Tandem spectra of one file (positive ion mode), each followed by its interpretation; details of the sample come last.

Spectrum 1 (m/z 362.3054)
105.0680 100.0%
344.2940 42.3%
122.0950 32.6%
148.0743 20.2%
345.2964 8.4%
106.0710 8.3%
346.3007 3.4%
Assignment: Ion formula C23H40NO2+; adduct and structure open. Likely class: Fatty Acyls. Retention time: 11.9 min.
Annotated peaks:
- m/z 105.0680 C8H9+
- m/z 122.0950 C8H12N+
- m/z 148.0743 C9H10NO+

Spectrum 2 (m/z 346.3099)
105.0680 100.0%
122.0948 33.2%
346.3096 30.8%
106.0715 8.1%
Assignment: C23H40NO+; most likely C23H39NO as [M+H]+. No structure assigned. Retention time: 13.2 min.
Annotated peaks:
- m/z 105.0680 C8H9+
- m/z 122.0948 C8H12N+
- m/z 346.3096 C23H40NO+ precursor
Ranked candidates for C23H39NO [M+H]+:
- N-(2-phenylethyl)pentadecanamide, CCCCCCCCCCCCCCC(=O)NCCc1ccccc1: 0.05
- none of these: 0.95

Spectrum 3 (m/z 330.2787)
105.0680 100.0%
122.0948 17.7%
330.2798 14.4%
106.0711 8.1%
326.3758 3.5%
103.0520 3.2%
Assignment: Ion formula C22H36NO+; adduct and structure open. Retention time: 12.0 min.
Annotated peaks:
- m/z 105.0680 C8H9+
- m/z 122.0948 C8H12N+

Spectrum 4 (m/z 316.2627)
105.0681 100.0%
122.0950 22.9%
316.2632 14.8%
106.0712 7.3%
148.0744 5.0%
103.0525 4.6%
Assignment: Ion formula C21H34NO+; adduct and structure open. Likely class: Fatty Acyls. Retention time: 11.5 min.
Annotated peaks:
- m/z 103.0525 C8H7+
- m/z 105.0681 C8H9+
- m/z 122.0950 C8H12N+ (C13H22O lost)
- m/z 148.0744 C9H10NO+ (C12H24 lost)
- m/z 316.2632 C21H34NO+ precursor

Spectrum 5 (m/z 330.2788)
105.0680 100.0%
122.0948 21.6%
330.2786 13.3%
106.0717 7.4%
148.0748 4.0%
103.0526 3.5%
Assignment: Ion formula C22H36NO+; adduct and structure open. Retention time: 12.0 min.
Annotated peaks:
- m/z 105.0680 C8H9+
- m/z 122.0948 C8H12N+
- m/z 148.0748 C9H10NO+ (C13H26 lost)
- m/z 330.2786 C22H36NO+ precursor

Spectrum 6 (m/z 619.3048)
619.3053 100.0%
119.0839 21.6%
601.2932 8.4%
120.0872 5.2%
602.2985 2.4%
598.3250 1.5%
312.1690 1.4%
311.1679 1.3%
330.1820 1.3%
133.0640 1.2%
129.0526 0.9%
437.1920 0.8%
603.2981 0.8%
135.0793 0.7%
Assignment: C28H38F3N10O3+ fits the precursor and fragments; [M+H]+ of C28H37F3N10O3. Structure not assigned. Retention time: 12.4 min.
Annotated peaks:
- m/z 119.0839 C9H11+
- m/z 129.0526 C6H9O3+
- m/z 601.2932 C28H36F3N10O2+ (H2O lost)
- m/z 619.3053 C28H38F3N10O3+ precursor

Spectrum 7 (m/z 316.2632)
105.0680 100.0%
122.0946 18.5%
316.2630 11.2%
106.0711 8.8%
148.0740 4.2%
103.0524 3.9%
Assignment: Ion formula C21H34NO+; adduct and structure open. Retention time: 11.5 min.
Annotated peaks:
- m/z 105.0680 C8H9+
- m/z 122.0946 C8H12N+ (C13H22O lost)
- m/z 148.0740 C9H10NO+ (C12H24 lost)
- m/z 316.2630 C21H34NO+ precursor

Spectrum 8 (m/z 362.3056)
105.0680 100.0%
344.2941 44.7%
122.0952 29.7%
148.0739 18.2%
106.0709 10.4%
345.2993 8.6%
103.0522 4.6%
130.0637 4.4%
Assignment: Ion formula C23H40NO2+; adduct and structure open. Likely class: Fatty Acyls. Retention time: 11.9 min.
Annotated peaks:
- m/z 103.0522 C8H7+
- m/z 105.0680 C8H9+
- m/z 122.0952 C8H12N+
- m/z 130.0637 C9H8N+
- m/z 148.0739 C9H10NO+

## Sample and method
Source: Xenorhabdus
Acquired on: impact
Preparation in this study: Bacterial culture extracts analysed by UPLC-HRMS on a Bruker impact QTOF instrument.
Project: Xenorhabdus Photorhabdus GoetheUni
Tags: Xenorhabdus, Photorhabus
MassIVE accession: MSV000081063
